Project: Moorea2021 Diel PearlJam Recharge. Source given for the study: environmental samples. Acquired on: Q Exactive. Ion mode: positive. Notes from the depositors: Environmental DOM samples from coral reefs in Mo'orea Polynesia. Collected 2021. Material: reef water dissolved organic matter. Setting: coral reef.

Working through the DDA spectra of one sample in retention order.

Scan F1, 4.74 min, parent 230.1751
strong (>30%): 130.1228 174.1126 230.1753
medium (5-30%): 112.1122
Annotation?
The ion is C12H24NO3+. Class: Piperidines. (p = 1.00).
Assigned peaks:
  230.1753 C12H24NO3+ (precursor)
  174.1126 C8H16NO3+
  130.1228 C7H16NO+
  112.1122 C7H14N+

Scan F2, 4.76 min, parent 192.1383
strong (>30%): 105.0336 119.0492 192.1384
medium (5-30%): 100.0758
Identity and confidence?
The ion is C12H18NO+. Class: Benzene and substituted derivatives. (p = 1.00).
Assigned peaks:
  192.1384 C12H18NO+ (precursor)
  119.0492 C8H7O+
  105.0336 C7H5O+
  100.0758 C5H10NO+

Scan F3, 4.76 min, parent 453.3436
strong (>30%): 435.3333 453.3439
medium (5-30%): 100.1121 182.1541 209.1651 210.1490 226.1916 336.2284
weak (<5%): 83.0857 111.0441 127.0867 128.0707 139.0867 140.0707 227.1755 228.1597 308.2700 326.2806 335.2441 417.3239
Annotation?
The ion is C24H45N4O4+. Class: Lactams. (p = 1.00).
Assigned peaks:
  453.3439 C24H45N4O4+ (precursor)
  435.3333 C24H43N4O3+
  417.3239 C24H41N4O2+
  336.2284 C18H30N3O3+
  335.2441 C18H31N4O2+
  326.2806 C18H36N3O2+
  228.1597 C12H22NO3+
  227.1755 C12H23N2O2+
  226.1916 C12H24N3O+
  210.1490 C12H20NO2+
  209.1651 C12H21N2O+
  182.1541 C11H20NO+
  139.0867 C7H11N2O+
  128.0707 C6H10NO2+
  127.0867 C6H11N2O+
  111.0441 C6H7O2+
  100.1121 C6H14N+
  83.0857 C6H11+

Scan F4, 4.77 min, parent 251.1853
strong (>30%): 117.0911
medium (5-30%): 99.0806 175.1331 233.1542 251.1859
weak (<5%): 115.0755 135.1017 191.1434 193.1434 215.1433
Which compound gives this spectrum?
Likely formula C12H26O5 ([M+H]+, ion C12H27O5+). Class: Organooxygen compounds. (p = 0.98).
Assigned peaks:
  251.1859 C12H27O5+ (precursor)
  175.1331 C9H19O3+
  135.1017 C6H15O3+
  117.0911 C6H13O2+
  99.0806 C6H11O+
Chance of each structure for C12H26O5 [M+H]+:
  CC(O)COCC(C)OC(C)COCC(C)O: 0.29
  Tetrapropylene glycol, CC(O)COC(C)COC(C)COC(C)CO: 0.18
  CC(O)COC(C)COCC(C)OCC(C)O: 0.17
  1-[2-[2-(2-hydroxypropoxy)propoxy]propoxy]propan-2-ol, CC(O)COCC(C)OCC(C)OCC(C)O: 0.09
  3-[3-[3-(3-hydroxypropoxy)propoxy]propoxy]propan-1-ol, OCCCOCCCOCCCOCCCO: 0.09
  not listed: 0.18

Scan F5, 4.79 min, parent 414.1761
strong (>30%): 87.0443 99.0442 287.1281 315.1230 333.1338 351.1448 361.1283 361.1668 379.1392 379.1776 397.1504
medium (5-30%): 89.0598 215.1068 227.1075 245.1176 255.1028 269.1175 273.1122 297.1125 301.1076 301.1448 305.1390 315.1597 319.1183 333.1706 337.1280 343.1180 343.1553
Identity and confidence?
Likely formula C19H24O9 ([M+NH4]+, ion C19H28NO9+). (p = 0.97).
Assigned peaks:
  397.1504 C19H25O9+
  379.1392 C19H23O8+
  361.1283 C19H21O7+
  351.1448 C18H23O7+
  343.1180 C19H19O6+
  337.1280 C17H21O7+
  333.1338 C18H21O6+
  319.1183 C17H19O6+
  315.1230 C18H19O5+
  305.1390 C17H21O5+
  301.1076 C17H17O5+
  297.1125 C18H17O4+
  287.1281 C17H19O4+
  273.1122 C16H17O4+
  269.1175 C17H17O3+
  255.1028 C16H15O3+
  245.1176 C15H17O3+
  227.1075 C15H15O2+
  215.1068 C14H15O2+
  99.0442 C5H7O2+
  89.0598 C4H9O2+
  87.0443 C4H7O2+

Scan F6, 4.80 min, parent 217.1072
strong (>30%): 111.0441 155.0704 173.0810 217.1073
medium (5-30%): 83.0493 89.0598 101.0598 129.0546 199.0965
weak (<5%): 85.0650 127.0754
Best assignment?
The ion is C10H17O5+. (p = 0.99).
Assigned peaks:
  217.1073 C10H17O5+ (precursor)
  199.0965 C10H15O4+
  173.0810 C8H13O4+
  155.0704 C8H11O3+
  129.0546 C6H9O3+
  127.0754 C7H11O2+
  111.0441 C6H7O2+
  101.0598 C5H9O2+
  89.0598 C4H9O2+
  83.0493 C5H7O+

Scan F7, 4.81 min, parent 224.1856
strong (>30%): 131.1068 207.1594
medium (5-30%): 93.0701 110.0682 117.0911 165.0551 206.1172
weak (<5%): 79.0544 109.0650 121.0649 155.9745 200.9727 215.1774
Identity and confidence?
Likely formula C10H22O4 ([M+NH4]+, ion C10H26NO4+). Class: Organooxygen compounds. (p = 0.95).
Assigned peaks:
  207.1594 C10H23O4+
  131.1068 C7H15O2+
  117.0911 C6H13O2+
  93.0701 C7H9+
Chance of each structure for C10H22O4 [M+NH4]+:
  COCC(C)OCC(C)OCC(C)O: 0.19
  1-[1-(2-methoxypropoxy)propan-2-yloxy]propan-2-ol, COC(C)COCC(C)OCC(C)O: 0.05
  3-[3-(3-methoxypropoxy)propoxy]propan-1-ol, COCCCOCCCOCCCO: 0.04
  1-[2-(2-methoxypropoxy)propoxy]propan-2-ol, COC(C)COC(C)COCC(C)O: 0.04
  not listed: 0.68

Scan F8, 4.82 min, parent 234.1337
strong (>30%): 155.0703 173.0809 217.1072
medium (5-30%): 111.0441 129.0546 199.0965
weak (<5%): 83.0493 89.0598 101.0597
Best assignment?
The ion is C10H20NO5+. (p = 1.00).
Assigned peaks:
  217.1072 C10H17O5+
  199.0965 C10H15O4+
  173.0809 C8H13O4+
  155.0703 C8H11O3+
  129.0546 C6H9O3+
  111.0441 C6H7O2+

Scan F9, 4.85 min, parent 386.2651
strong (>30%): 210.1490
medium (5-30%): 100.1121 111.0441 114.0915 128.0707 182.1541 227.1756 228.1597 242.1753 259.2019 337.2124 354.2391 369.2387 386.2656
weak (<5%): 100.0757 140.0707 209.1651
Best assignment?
The ion is C19H36N3O5+. (p = 1.00).
Assigned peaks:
  386.2656 C19H36N3O5+ (precursor)
  369.2387 C19H33N2O5+
  354.2391 C18H32N3O4+
  337.2124 C18H29N2O4+
  259.2019 C13H27N2O3+
  242.1753 C13H24NO3+
  228.1597 C12H22NO3+
  227.1756 C12H23N2O2+
  210.1490 C12H20NO2+
  182.1541 C11H20NO+
  140.0707 C7H10NO2+
  128.0707 C6H10NO2+
  114.0915 C6H12NO+
  111.0441 C6H7O2+
  100.1121 C6H14N+
  100.0757 C5H10NO+

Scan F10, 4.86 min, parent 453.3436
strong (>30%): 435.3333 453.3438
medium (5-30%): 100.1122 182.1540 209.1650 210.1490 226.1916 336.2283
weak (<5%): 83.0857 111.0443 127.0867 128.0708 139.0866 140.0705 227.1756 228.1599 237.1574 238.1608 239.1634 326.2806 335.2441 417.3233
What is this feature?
The ion is C24H45N4O4+. Class: Lactams. (p = 1.00).
Assigned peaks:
  453.3438 C24H45N4O4+ (precursor)
  435.3333 C24H43N4O3+
  417.3233 C24H41N4O2+
  336.2283 C18H30N3O3+
  335.2441 C18H31N4O2+
  326.2806 C18H36N3O2+
  228.1599 C12H22NO3+
  227.1756 C12H23N2O2+
  226.1916 C12H24N3O+
  210.1490 C12H20NO2+
  209.1650 C12H21N2O+
  182.1540 C11H20NO+
  139.0866 C7H11N2O+
  128.0708 C6H10NO2+
  111.0443 C6H7O2+
  100.1122 C6H14N+
  83.0857 C6H11+

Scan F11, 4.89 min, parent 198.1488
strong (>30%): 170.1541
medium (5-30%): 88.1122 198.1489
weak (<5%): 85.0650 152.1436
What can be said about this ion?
The ion is C11H20NO2+. (p = 1.00).
Assigned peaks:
  198.1489 C11H20NO2+ (precursor)
  170.1541 C10H20NO+
  152.1436 C10H18N+
  88.1122 C5H14N+
  85.0650 C5H9O+

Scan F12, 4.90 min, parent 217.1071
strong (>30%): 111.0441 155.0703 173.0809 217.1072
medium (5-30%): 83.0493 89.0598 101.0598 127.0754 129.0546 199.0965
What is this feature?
The ion is C10H17O5+. Possibly formed in the source. (p = 0.99).
Assigned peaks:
  217.1072 C10H17O5+ (precursor)
  199.0965 C10H15O4+
  173.0809 C8H13O4+
  155.0703 C8H11O3+
  129.0546 C6H9O3+
  127.0754 C7H11O2+
  111.0441 C6H7O2+
  101.0598 C5H9O2+
  89.0598 C4H9O2+
  83.0493 C5H7O+

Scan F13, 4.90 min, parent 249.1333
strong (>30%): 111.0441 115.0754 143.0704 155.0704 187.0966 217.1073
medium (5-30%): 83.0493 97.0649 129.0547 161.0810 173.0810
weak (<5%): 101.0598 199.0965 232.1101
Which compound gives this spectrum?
The ion is C11H21O6+. (p = 1.00).
Assigned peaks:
  217.1073 C10H17O5+
  199.0965 C10H15O4+
  187.0966 C9H15O4+
  173.0810 C8H13O4+
  161.0810 C7H13O4+
  155.0704 C8H11O3+
  143.0704 C7H11O3+
  129.0547 C6H9O3+
  115.0754 C6H11O2+
  111.0441 C6H7O2+
  97.0649 C6H9O+
  83.0493 C5H7O+

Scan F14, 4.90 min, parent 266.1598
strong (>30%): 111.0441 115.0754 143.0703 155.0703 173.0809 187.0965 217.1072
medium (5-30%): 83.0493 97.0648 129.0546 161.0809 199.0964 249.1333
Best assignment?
Likely formula C11H20O6 ([M+NH4]+, ion C11H24NO6+). (p = 1.00).
Assigned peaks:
  249.1333 C11H21O6+
  217.1072 C10H17O5+
  199.0964 C10H15O4+
  187.0965 C9H15O4+
  173.0809 C8H13O4+
  161.0809 C7H13O4+
  155.0703 C8H11O3+
  143.0703 C7H11O3+
  129.0546 C6H9O3+
  115.0754 C6H11O2+
  111.0441 C6H7O2+
  97.0648 C6H9O+
  83.0493 C5H7O+
Chance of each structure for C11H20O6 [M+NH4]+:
  6-O-[2-(2-hydroxyethoxy)ethyl] 1-O-methyl hexanedioate, COC(=O)CCCCC(=O)OCCOCCO (in silico): 0.15
  O=C(O)CCCCCC(=O)OCCOCCO (in silico): 0.03
  not listed: 0.82

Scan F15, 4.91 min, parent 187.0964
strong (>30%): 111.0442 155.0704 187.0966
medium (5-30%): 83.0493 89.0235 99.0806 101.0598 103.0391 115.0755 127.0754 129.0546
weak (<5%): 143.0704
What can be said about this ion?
The ion is C9H15O4+. (p = 0.99).
Assigned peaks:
  187.0966 C9H15O4+ (precursor)
  155.0704 C8H11O3+
  129.0546 C6H9O3+
  127.0754 C7H11O2+
  115.0755 C6H11O2+
  111.0442 C6H7O2+
  103.0391 C4H7O3+
  101.0598 C5H9O2+
  99.0806 C6H11O+
  89.0235 C3H5O3+
  83.0493 C5H7O+

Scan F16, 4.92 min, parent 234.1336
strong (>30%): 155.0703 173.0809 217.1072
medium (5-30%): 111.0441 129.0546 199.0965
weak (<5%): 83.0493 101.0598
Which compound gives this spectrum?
The ion is C10H20NO5+. (p = 1.00).
Assigned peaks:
  217.1072 C10H17O5+
  199.0965 C10H15O4+
  173.0809 C8H13O4+
  155.0703 C8H11O3+
  129.0546 C6H9O3+
  111.0441 C6H7O2+

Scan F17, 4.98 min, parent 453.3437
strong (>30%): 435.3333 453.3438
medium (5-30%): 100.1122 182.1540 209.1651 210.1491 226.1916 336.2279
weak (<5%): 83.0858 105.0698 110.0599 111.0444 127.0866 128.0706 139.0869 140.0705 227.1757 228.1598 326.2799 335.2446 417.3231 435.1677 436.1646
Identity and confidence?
The ion is C24H45N4O4+. Class: Lactams. (p = 1.00).
Assigned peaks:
  453.3438 C24H45N4O4+ (precursor)
  435.3333 C24H43N4O3+
  417.3231 C24H41N4O2+
  336.2279 C18H30N3O3+
  335.2446 C18H31N4O2+
  326.2799 C18H36N3O2+
  228.1598 C12H22NO3+
  227.1757 C12H23N2O2+
  226.1916 C12H24N3O+
  210.1491 C12H20NO2+
  209.1651 C12H21N2O+
  182.1540 C11H20NO+
  139.0869 C7H11N2O+
  128.0706 C6H10NO2+
  111.0444 C6H7O2+
  100.1122 C6H14N+
  83.0858 C6H11+

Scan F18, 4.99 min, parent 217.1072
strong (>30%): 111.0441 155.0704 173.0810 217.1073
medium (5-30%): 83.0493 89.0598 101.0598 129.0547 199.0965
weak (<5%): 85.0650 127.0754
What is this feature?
The ion is C10H17O5+. Possibly formed in the source. (p = 0.99).
Assigned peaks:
  217.1073 C10H17O5+ (precursor)
  199.0965 C10H15O4+
  173.0810 C8H13O4+
  155.0704 C8H11O3+
  129.0547 C6H9O3+
  127.0754 C7H11O2+
  111.0441 C6H7O2+
  101.0598 C5H9O2+
  89.0598 C4H9O2+
  83.0493 C5H7O+

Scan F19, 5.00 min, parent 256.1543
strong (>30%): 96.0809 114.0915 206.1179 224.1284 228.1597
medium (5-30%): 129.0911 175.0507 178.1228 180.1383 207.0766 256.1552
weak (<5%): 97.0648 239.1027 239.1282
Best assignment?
The ion is C13H22NO4+. Possibly formed in the source. (p = 0.92).
Assigned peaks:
  256.1552 C13H22NO4+ (precursor)
  239.1282 C13H19O4+
  228.1597 C12H22NO3+
  224.1284 C12H18NO3+
  206.1179 C12H16NO2+
  180.1383 C11H18NO+
  178.1228 C11H16NO+
  129.0911 C7H13O2+
  114.0915 C6H12NO+
  97.0648 C6H9O+
  96.0809 C6H10N+

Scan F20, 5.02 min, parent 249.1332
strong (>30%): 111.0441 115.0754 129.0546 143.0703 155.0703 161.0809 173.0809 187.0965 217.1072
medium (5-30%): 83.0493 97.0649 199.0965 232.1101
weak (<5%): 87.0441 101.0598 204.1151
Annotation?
Likely formula C11H20O6 ([M+H]+, ion C11H21O6+). (p = 0.99).
Assigned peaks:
  217.1072 C10H17O5+
  199.0965 C10H15O4+
  187.0965 C9H15O4+
  173.0809 C8H13O4+
  161.0809 C7H13O4+
  155.0703 C8H11O3+
  143.0703 C7H11O3+
  129.0546 C6H9O3+
  115.0754 C6H11O2+
  111.0441 C6H7O2+
  97.0649 C6H9O+
  83.0493 C5H7O+
Chance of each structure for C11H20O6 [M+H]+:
  6-O-[2-(2-hydroxyethoxy)ethyl] 1-O-methyl hexanedioate, COC(=O)CCCCC(=O)OCCOCCO (in silico): 0.13
  O=C(O)CCCCCC(=O)OCCOCCO (in silico): 0.04
  not listed: 0.83

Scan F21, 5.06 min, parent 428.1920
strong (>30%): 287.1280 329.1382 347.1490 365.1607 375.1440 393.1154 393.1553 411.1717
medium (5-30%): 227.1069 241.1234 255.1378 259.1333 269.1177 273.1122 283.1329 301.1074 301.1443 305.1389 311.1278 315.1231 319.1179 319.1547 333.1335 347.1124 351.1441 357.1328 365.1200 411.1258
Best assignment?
Likely formula C20H26O9 ([M+NH4]+, ion C20H30NO9+). (p = 0.97).
Assigned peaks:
  393.1553 C20H25O8+
  375.1440 C20H23O7+
  365.1607 C19H25O7+
  357.1328 C20H21O6+
  351.1441 C18H23O7+
  347.1490 C19H23O6+
  347.1124 C18H19O7+
  333.1335 C18H21O6+
  329.1382 C19H21O5+
  319.1547 C18H23O5+
  319.1179 C17H19O6+
  315.1231 C18H19O5+
  311.1278 C19H19O4+
  305.1389 C17H21O5+
  301.1443 C18H21O4+
  301.1074 C17H17O5+
  287.1280 C17H19O4+
  283.1329 C18H19O3+
  269.1177 C17H17O3+
  259.1333 C16H19O3+
  255.1378 C17H19O2+
  227.1069 C15H15O2+

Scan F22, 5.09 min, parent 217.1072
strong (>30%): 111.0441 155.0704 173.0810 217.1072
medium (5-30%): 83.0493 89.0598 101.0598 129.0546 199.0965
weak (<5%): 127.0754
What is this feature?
The ion is C10H17O5+. Possibly formed in the source. (p = 0.99).
Assigned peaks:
  217.1072 C10H17O5+ (precursor)
  199.0965 C10H15O4+
  173.0810 C8H13O4+
  155.0704 C8H11O3+
  129.0546 C6H9O3+
  127.0754 C7H11O2+
  111.0441 C6H7O2+
  101.0598 C5H9O2+
  89.0598 C4H9O2+
  83.0493 C5H7O+
